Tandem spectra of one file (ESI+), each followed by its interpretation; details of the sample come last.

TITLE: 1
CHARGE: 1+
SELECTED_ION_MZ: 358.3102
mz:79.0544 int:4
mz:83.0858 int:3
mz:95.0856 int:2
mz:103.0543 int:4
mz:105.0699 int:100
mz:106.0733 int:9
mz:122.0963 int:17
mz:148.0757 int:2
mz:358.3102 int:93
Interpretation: Ion formula C24H40NO+; adduct and structure open. May be an in-source fragment. (p = 1.00). RT 16.9 min.
Assigned peaks: m/z 79.0544 C6H7+ | m/z 103.0543 C8H7+ | m/z 105.0699 C8H9+ | m/z 122.0963 C8H12N+ | m/z 358.3102 precursor

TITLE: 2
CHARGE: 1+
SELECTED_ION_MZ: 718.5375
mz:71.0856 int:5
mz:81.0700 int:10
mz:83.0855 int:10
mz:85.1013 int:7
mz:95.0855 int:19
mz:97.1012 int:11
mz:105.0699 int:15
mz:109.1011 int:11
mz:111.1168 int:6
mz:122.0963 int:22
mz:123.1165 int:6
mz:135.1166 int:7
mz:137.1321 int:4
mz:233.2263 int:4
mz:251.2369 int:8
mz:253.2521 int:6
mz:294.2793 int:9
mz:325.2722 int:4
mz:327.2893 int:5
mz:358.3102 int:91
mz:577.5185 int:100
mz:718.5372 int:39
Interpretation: PE 34:1, C39H76NO8P, [M+H]+; phosphatidylethanolamine by its class-specific fragments. Only the total of carbons and double bonds is known. RT 16.9 min.
Assigned peaks: m/z 71.0856 C5H11+ | m/z 81.0700 C6H9+ | m/z 83.0855 C6H11+ | m/z 85.1013 C6H13+ | m/z 95.0855 C7H11+ | m/z 97.1012 C7H13+ | m/z 105.0699 C8H9+ | m/z 109.1011 C8H13+ | m/z 111.1168 C8H15+ | m/z 122.0963 C8H12N+ | m/z 123.1165 C9H15+ | m/z 135.1166 C10H15+ | m/z 137.1321 C10H17+ | m/z 233.2263 C17H29+ | m/z 251.2369 C17H31O+ | m/z 253.2521 C17H33O+ | m/z 294.2793 C19H36NO+ | m/z 327.2893 C20H39O3+ | m/z 358.3102 C24H40NO+ | m/z 577.5185 C37H69O4+ | m/z 718.5372 precursor

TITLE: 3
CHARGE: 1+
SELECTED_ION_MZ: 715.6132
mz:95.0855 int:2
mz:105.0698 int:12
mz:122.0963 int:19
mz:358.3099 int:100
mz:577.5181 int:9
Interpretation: Ion formula C48H79N2O2+; adduct and structure open. (p = 0.99). RT 16.9 min.
Assigned peaks: m/z 105.0698 C8H9+ | m/z 122.0963 C8H12N+ | m/z 358.3099 C24H40NO+

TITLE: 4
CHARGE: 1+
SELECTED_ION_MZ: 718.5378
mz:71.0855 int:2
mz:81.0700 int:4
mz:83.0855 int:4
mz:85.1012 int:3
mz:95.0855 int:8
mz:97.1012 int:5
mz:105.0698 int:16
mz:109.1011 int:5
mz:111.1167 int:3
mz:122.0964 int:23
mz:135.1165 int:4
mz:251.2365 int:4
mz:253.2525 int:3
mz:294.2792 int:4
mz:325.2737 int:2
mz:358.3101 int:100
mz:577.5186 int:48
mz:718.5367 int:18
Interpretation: [M+H]+ of PE 34:1, C39H76NO8P (rule-based lipid annotation). RT 16.9 min.
Assigned peaks: m/z 81.0700 C6H9+ | m/z 83.0855 C6H11+ | m/z 95.0855 C7H11+ | m/z 97.1012 C7H13+ | m/z 105.0698 C8H9+ | m/z 109.1011 C8H13+ | m/z 122.0964 C8H12N+ | m/z 358.3101 C24H40NO+ | m/z 577.5186 C37H69O4+ | m/z 718.5367 precursor

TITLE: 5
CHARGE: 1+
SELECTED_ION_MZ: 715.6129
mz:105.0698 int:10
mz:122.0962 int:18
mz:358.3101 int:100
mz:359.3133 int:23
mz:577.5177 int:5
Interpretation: Ion formula C48H79N2O2+; adduct and structure open. (p = 0.99). RT 16.9 min.
Assigned peaks: m/z 105.0698 C8H9+ | m/z 122.0962 C8H12N+ | m/z 358.3101 C24H40NO+

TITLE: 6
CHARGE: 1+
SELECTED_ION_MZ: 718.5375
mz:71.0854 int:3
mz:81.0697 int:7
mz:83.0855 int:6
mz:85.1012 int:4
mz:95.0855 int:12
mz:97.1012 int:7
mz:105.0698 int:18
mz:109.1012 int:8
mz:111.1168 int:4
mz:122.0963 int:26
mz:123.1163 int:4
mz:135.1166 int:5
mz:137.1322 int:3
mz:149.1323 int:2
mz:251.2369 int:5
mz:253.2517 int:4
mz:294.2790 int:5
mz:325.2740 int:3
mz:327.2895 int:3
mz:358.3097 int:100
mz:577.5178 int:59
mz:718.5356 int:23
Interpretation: phosphatidylethanolamine; PE 34:1; C39H76NO8P; [M+H]+. RT 17.0 min.
Assigned peaks: m/z 81.0697 C6H9+ | m/z 83.0855 C6H11+ | m/z 85.1012 C6H13+ | m/z 95.0855 C7H11+ | m/z 97.1012 C7H13+ | m/z 105.0698 C8H9+ | m/z 109.1012 C8H13+ | m/z 122.0963 C8H12N+ | m/z 123.1163 C9H15+ | m/z 135.1166 C10H15+ | m/z 251.2369 C17H31O+ | m/z 294.2790 C19H36NO+ | m/z 358.3097 C24H40NO+ | m/z 577.5178 C37H69O4+ | m/z 718.5356 precursor

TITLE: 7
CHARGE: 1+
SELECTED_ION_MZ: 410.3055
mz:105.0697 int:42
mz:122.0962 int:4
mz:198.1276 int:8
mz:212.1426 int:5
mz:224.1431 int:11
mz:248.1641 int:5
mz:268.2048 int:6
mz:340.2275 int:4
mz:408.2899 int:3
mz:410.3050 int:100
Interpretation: Ion formula probably C27H40NO2+. (p = 0.82). RT 17.0 min.
Assigned peaks: m/z 105.0697 C8H9+ | m/z 122.0962 C8H12N+ | m/z 198.1276 C14H16N+ | m/z 212.1426 C15H18N+ | m/z 224.1431 C16H18N+ | m/z 248.1641 C15H22NO2+ | m/z 340.2275 C22H30NO2+ | m/z 410.3050 precursor

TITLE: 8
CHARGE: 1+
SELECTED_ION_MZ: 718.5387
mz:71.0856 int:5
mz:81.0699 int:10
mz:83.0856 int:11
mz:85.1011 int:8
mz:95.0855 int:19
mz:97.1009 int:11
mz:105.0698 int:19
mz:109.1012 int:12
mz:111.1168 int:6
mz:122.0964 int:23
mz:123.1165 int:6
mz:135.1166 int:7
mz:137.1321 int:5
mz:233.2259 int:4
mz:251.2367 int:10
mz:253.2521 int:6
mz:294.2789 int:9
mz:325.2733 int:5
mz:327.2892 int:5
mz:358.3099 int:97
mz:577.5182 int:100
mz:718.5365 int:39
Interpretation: [M+H]+ of PE 34:1, C39H76NO8P (rule-based lipid annotation). Sum composition; the individual chains are not resolved. RT 17.0 min.
Assigned peaks: m/z 71.0856 C5H11+ | m/z 81.0699 C6H9+ | m/z 83.0856 C6H11+ | m/z 85.1011 C6H13+ | m/z 95.0855 C7H11+ | m/z 97.1009 C7H13+ | m/z 105.0698 C8H9+ | m/z 109.1012 C8H13+ | m/z 111.1168 C8H15+ | m/z 122.0964 C8H12N+ | m/z 123.1165 C9H15+ | m/z 135.1166 C10H15+ | m/z 137.1321 C10H17+ | m/z 233.2259 C17H29+ | m/z 251.2367 C17H31O+ | m/z 253.2521 C17H33O+ | m/z 294.2789 C19H36NO+ | m/z 325.2733 C20H37O3+ | m/z 327.2892 C20H39O3+ | m/z 358.3099 C24H40NO+ | m/z 577.5182 C37H69O4+ | m/z 718.5365 precursor

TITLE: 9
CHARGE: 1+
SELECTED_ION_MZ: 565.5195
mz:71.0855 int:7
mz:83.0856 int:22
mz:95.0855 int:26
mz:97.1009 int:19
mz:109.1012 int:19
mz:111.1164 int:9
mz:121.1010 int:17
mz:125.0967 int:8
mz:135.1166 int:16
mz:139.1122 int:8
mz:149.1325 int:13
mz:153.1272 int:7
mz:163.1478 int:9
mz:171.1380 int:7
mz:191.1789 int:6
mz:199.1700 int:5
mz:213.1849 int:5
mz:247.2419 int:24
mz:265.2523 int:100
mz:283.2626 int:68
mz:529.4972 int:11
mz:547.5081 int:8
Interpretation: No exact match. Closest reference: DG 36:2 ([M+H]+ 621.5453), shifted by -56.0262 (-C3H4O). 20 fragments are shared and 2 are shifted. Ion C36H69O4+, neutral C36H68O4. The scaffold is a hypothesis. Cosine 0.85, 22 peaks. RT 17.0 min.
Assigned peaks: m/z 71.0855 C5H11+ | m/z 83.0856 C6H11+ | m/z 95.0855 C7H11+ | m/z 97.1009 C7H13+ | m/z 109.1012 C8H13+ | m/z 111.1164 C8H15+ | m/z 121.1010 C9H13+ | m/z 125.0967 C8H13O+ | m/z 135.1166 C10H15+ | m/z 139.1122 C9H15O+ | m/z 149.1325 C11H17+ | m/z 153.1272 C10H17O+ | m/z 163.1478 C12H19+ | m/z 171.1380 C10H19O2+ | m/z 191.1789 C14H23+ | m/z 199.1700 C12H23O2+ | m/z 213.1849 C13H25O2+ | m/z 247.2419 C18H31+ | m/z 265.2523 C18H33O+ | m/z 283.2626 C18H35O2+ | m/z 529.4972 C36H65O2+ | m/z 547.5081 C36H67O3+

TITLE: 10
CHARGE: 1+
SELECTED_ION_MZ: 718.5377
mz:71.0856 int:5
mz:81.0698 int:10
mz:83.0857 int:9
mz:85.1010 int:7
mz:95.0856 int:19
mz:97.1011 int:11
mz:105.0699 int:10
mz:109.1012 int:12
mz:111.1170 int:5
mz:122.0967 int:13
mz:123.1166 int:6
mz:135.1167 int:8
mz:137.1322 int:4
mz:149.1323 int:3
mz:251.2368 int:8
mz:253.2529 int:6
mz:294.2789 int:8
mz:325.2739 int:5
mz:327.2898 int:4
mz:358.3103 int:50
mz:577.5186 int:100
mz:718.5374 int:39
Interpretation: phosphatidylethanolamine; PE 34:1; C39H76NO8P; [M+H]+. Sum composition; the individual chains are not resolved. RT 17.1 min.
Assigned peaks: m/z 71.0856 C5H11+ | m/z 81.0698 C6H9+ | m/z 83.0857 C6H11+ | m/z 85.1010 C6H13+ | m/z 95.0856 C7H11+ | m/z 97.1011 C7H13+ | m/z 105.0699 C8H9+ | m/z 109.1012 C8H13+ | m/z 111.1170 C8H15+ | m/z 122.0967 C8H12N+ | m/z 123.1166 C9H15+ | m/z 135.1167 C10H15+ | m/z 137.1322 C10H17+ | m/z 251.2368 C17H31O+ | m/z 253.2529 C17H33O+ | m/z 294.2789 C19H36NO+ | m/z 325.2739 C20H37O3+ | m/z 327.2898 C20H39O3+ | m/z 358.3103 C24H40NO+ | m/z 577.5186 C37H69O4+ | m/z 718.5374 precursor

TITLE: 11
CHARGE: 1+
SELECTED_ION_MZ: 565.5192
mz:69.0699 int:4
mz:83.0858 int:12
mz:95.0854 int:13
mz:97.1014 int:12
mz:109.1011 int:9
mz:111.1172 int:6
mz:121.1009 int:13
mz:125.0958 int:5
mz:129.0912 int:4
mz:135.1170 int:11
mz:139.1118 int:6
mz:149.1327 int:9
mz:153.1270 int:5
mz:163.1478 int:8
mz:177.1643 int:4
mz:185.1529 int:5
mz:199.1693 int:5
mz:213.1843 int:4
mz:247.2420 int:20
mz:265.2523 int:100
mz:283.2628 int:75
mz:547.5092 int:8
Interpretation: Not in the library, but it fragments like DG 36:2 offset by -56.0262 = -C3H4O. 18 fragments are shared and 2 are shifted. So [M+H]+ of C36H68O4. The formula is firmer than the structure. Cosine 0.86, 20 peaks. RT 17.1 min.
Assigned peaks: m/z 69.0699 C5H9+ | m/z 83.0858 C6H11+ | m/z 95.0854 C7H11+ | m/z 97.1014 C7H13+ | m/z 109.1011 C8H13+ | m/z 111.1172 C8H15+ | m/z 121.1009 C9H13+ | m/z 125.0958 C8H13O+ | m/z 135.1170 C10H15+ | m/z 139.1118 C9H15O+ | m/z 149.1327 C11H17+ | m/z 153.1270 C10H17O+ | m/z 163.1478 C12H19+ | m/z 177.1643 C13H21+ | m/z 199.1693 C12H23O2+ | m/z 213.1843 C13H25O2+ | m/z 247.2420 C18H31+ | m/z 265.2523 C18H33O+ | m/z 283.2628 C18H35O2+ | m/z 547.5092 C36H67O3+

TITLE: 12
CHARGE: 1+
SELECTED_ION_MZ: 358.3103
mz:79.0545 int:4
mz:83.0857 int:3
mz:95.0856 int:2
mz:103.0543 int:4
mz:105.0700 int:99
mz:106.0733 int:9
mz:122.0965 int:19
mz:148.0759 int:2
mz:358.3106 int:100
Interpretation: Ion formula C24H40NO+; adduct and structure open. May be an in-source fragment. (p = 1.00). RT 17.1 min.
Assigned peaks: m/z 79.0545 C6H7+ | m/z 103.0543 C8H7+ | m/z 105.0700 C8H9+ | m/z 122.0965 C8H12N+ | m/z 358.3106 precursor

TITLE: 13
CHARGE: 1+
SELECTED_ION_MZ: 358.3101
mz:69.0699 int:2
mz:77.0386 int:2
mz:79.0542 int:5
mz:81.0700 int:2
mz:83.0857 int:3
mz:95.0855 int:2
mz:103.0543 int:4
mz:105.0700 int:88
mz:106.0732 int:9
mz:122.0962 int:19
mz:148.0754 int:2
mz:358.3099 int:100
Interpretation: Ion formula C24H40NO+; adduct and structure open. May be an in-source fragment. (p = 1.00). RT 17.1 min.
Assigned peaks: m/z 79.0542 C6H7+ | m/z 103.0543 C8H7+ | m/z 105.0700 C8H9+ | m/z 122.0962 C8H12N+ | m/z 358.3099 precursor

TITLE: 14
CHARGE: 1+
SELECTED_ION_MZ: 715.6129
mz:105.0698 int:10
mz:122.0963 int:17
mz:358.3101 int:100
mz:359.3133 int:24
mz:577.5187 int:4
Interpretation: Ion formula C48H79N2O2+; adduct and structure open. (p = 0.99). RT 17.2 min.
Assigned peaks: m/z 105.0698 C8H9+ | m/z 122.0963 C8H12N+ | m/z 358.3101 C24H40NO+

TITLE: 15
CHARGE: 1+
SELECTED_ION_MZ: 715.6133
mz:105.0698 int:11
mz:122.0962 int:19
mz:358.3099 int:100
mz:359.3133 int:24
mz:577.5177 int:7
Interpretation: Ion formula C48H79N2O2+; adduct and structure open. (p = 0.99). RT 17.2 min.
Assigned peaks: m/z 105.0698 C8H9+ | m/z 122.0962 C8H12N+ | m/z 358.3099 C24H40NO+

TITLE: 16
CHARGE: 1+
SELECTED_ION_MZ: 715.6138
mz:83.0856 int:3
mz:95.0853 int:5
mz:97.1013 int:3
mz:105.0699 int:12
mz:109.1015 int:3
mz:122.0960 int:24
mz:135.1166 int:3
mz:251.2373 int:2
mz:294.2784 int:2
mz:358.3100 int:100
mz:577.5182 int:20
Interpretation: Ion formula C48H79N2O2+; adduct and structure open. (p = 0.99). RT 17.2 min.
Assigned peaks: m/z 95.0853 C7H11+ | m/z 105.0699 C8H9+ | m/z 122.0960 C8H12N+ | m/z 358.3100 C24H40NO+

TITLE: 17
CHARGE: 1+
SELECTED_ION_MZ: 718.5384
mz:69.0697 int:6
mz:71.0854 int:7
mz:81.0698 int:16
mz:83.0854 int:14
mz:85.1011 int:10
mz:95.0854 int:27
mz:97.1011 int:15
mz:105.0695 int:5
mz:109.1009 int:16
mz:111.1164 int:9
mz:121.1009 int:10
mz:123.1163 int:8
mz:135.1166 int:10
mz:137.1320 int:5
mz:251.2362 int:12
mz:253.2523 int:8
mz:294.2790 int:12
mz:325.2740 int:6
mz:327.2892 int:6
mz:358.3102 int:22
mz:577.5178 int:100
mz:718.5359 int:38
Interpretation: Fragments are those of a phosphatidylethanolamine. Mass fits PE 34:1, C39H76NO8P, as [M+H]+. Only the total of carbons and double bonds is known. RT 17.2 min.
Assigned peaks: m/z 69.0697 C5H9+ | m/z 71.0854 C5H11+ | m/z 81.0698 C6H9+ | m/z 83.0854 C6H11+ | m/z 85.1011 C6H13+ | m/z 95.0854 C7H11+ | m/z 97.1011 C7H13+ | m/z 105.0695 C8H9+ | m/z 109.1009 C8H13+ | m/z 111.1164 C8H15+ | m/z 121.1009 C9H13+ | m/z 123.1163 C9H15+ | m/z 135.1166 C10H15+ | m/z 137.1320 C10H17+ | m/z 251.2362 C17H31O+ | m/z 253.2523 C17H33O+ | m/z 294.2790 C19H36NO+ | m/z 325.2740 C20H37O3+ | m/z 327.2892 C20H39O3+ | m/z 358.3102 C24H40NO+ | m/z 577.5178 C37H69O4+ | m/z 718.5359 precursor

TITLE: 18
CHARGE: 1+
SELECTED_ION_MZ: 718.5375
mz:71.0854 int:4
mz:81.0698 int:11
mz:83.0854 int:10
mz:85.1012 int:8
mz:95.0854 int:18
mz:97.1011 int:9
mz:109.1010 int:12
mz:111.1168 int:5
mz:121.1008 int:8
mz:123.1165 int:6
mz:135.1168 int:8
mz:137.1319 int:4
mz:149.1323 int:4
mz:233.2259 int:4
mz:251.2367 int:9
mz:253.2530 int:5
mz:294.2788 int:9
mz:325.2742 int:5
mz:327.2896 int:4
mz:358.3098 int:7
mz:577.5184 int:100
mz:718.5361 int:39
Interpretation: phosphatidylethanolamine; PE 34:1; C39H76NO8P; [M+H]+. Sum composition; the individual chains are not resolved. RT 17.2 min.
Assigned peaks: m/z 71.0854 C5H11+ | m/z 81.0698 C6H9+ | m/z 83.0854 C6H11+ | m/z 85.1012 C6H13+ | m/z 95.0854 C7H11+ | m/z 97.1011 C7H13+ | m/z 109.1010 C8H13+ | m/z 111.1168 C8H15+ | m/z 121.1008 C9H13+ | m/z 123.1165 C9H15+ | m/z 135.1168 C10H15+ | m/z 233.2259 C17H29+ | m/z 251.2367 C17H31O+ | m/z 253.2530 C17H33O+ | m/z 294.2788 C19H36NO+ | m/z 325.2742 C20H37O3+ | m/z 327.2896 C20H39O3+ | m/z 358.3098 C24H40NO+ | m/z 577.5184 C37H69O4+ | m/z 718.5361 precursor

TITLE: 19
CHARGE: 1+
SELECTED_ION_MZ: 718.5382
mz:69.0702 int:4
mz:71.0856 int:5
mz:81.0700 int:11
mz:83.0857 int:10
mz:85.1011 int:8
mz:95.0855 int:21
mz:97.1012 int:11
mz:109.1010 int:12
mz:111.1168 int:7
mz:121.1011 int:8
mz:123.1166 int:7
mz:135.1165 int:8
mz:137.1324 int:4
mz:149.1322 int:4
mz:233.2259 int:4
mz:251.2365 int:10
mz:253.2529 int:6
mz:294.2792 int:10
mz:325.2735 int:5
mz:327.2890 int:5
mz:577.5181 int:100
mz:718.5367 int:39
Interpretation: Fragments are those of a phosphatidylethanolamine. Mass fits PE 34:1, C39H76NO8P, as [M+H]+. RT 17.3 min.
Assigned peaks: m/z 71.0856 C5H11+ | m/z 81.0700 C6H9+ | m/z 83.0857 C6H11+ | m/z 85.1011 C6H13+ | m/z 95.0855 C7H11+ | m/z 97.1012 C7H13+ | m/z 109.1010 C8H13+ | m/z 111.1168 C8H15+ | m/z 121.1011 C9H13+ | m/z 123.1166 C9H15+ | m/z 135.1165 C10H15+ | m/z 137.1324 C10H17+ | m/z 233.2259 C17H29+ | m/z 251.2365 C17H31O+ | m/z 253.2529 C17H33O+ | m/z 294.2792 C19H36NO+ | m/z 325.2735 C20H37O3+ | m/z 327.2890 C20H39O3+ | m/z 577.5181 C37H69O4+ | m/z 718.5367 precursor

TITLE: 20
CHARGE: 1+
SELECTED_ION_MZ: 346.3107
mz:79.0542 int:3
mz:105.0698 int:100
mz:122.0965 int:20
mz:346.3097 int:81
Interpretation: Ion C23H40NO+, likely [M+H]+ of C23H39NO; structure open. Class: Fatty Acyls. (p = 1.00). RT 17.3 min.
Assigned peaks: m/z 105.0698 C8H9+ | m/z 122.0965 C8H12N+ | m/z 346.3097 precursor

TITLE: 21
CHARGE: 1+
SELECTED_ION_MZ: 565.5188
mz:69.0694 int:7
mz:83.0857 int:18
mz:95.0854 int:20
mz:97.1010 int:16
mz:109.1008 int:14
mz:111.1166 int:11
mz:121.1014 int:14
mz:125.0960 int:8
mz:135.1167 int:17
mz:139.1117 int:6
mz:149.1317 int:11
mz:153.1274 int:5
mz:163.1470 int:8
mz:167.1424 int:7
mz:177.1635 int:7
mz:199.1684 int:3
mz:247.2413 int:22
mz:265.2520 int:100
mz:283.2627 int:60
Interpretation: Ion formula C36H69O4+; adduct and structure open. (p = 1.00). RT 17.3 min.
Assigned peaks: m/z 69.0694 C5H9+ | m/z 83.0857 C6H11+ | m/z 95.0854 C7H11+ | m/z 97.1010 C7H13+ | m/z 109.1008 C8H13+ | m/z 111.1166 C8H15+ | m/z 121.1014 C9H13+ | m/z 125.0960 C8H13O+ | m/z 135.1167 C10H15+ | m/z 139.1117 C9H15O+ | m/z 149.1317 C11H17+ | m/z 153.1274 C10H17O+ | m/z 167.1424 C11H19O+ | m/z 177.1635 C13H21+ | m/z 247.2413 C18H31+ | m/z 265.2520 C18H33O+ | m/z 283.2627 C18H35O2+

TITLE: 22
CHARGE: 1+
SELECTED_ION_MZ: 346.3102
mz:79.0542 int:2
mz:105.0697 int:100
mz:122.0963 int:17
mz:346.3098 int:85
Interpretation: Ion C23H40NO+, likely [M+H]+ of C23H39NO; structure open. Class: Fatty Acyls. (p = 1.00). RT 17.3 min.
Chance of each structure for C23H39NO [M+H]+: N-(2-phenylethyl)pentadecanamide, CCCCCCCCCCCCCCC(=O)NCCc1ccccc1 0.05 | something else 0.95
Assigned peaks: m/z 105.0697 C8H9+ | m/z 122.0963 C8H12N+ | m/z 346.3098 precursor

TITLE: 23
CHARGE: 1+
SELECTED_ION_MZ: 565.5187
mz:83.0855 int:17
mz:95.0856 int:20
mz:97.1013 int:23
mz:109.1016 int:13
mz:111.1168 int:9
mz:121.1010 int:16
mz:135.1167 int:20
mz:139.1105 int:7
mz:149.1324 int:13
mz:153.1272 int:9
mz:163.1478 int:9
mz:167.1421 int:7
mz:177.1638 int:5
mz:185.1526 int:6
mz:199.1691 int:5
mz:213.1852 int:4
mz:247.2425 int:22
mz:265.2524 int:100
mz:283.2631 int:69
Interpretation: Ion formula C36H69O4+; adduct and structure open. (p = 1.00). RT 17.3 min.
Assigned peaks: m/z 83.0855 C6H11+ | m/z 95.0856 C7H11+ | m/z 97.1013 C7H13+ | m/z 109.1016 C8H13+ | m/z 111.1168 C8H15+ | m/z 121.1010 C9H13+ | m/z 135.1167 C10H15+ | m/z 149.1324 C11H17+ | m/z 153.1272 C10H17O+ | m/z 163.1478 C12H19+ | m/z 167.1421 C11H19O+ | m/z 177.1638 C13H21+ | m/z 185.1526 C11H21O2+ | m/z 199.1691 C12H23O2+ | m/z 213.1852 C13H25O2+ | m/z 247.2425 C18H31+ | m/z 265.2524 C18H33O+ | m/z 283.2631 C18H35O2+

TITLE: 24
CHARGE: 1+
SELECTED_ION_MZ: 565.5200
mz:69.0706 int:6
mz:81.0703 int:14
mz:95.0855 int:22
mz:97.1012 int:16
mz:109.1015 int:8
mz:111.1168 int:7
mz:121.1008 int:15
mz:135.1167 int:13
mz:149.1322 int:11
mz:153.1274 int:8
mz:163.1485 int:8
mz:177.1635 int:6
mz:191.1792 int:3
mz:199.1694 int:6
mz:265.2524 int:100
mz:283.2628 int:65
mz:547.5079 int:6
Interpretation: Level 3: related to DG 36:2, with -C3H4O (-56.0262 Da). (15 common, 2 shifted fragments) Formula C36H68O4, [M+H]+. The scaffold is a hypothesis. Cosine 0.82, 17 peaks. RT 17.3 min.
Assigned peaks: m/z 69.0706 C5H9+ | m/z 81.0703 C6H9+ | m/z 95.0855 C7H11+ | m/z 97.1012 C7H13+ | m/z 109.1015 C8H13+ | m/z 111.1168 C8H15+ | m/z 121.1008 C9H13+ | m/z 135.1167 C10H15+ | m/z 149.1322 C11H17+ | m/z 153.1274 C10H17O+ | m/z 163.1485 C12H19+ | m/z 177.1635 C13H21+ | m/z 191.1792 C14H23+ | m/z 199.1694 C12H23O2+ | m/z 265.2524 C18H33O+ | m/z 283.2628 C18H35O2+ | m/z 547.5079 C36H67O3+

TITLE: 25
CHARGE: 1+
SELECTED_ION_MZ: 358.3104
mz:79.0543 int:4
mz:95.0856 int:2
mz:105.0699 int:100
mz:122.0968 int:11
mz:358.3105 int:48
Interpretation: Ion C24H40NO+, likely [M+H]+ of C24H39NO; structure open. (p = 0.96). RT 17.4 min.
Assigned peaks: m/z 79.0543 C6H7+ | m/z 105.0699 C8H9+ | m/z 122.0968 C8H12N+ | m/z 358.3105 precursor

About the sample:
Organism or sample type: Pseudoalteromonas
Acquired on: impact II
Study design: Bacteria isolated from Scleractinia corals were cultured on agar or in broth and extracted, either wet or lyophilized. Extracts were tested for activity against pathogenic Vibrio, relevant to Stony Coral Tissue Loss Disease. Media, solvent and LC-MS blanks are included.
Run details: strain: DL2-H3; extract: Lyophilized; medium: agar
Project: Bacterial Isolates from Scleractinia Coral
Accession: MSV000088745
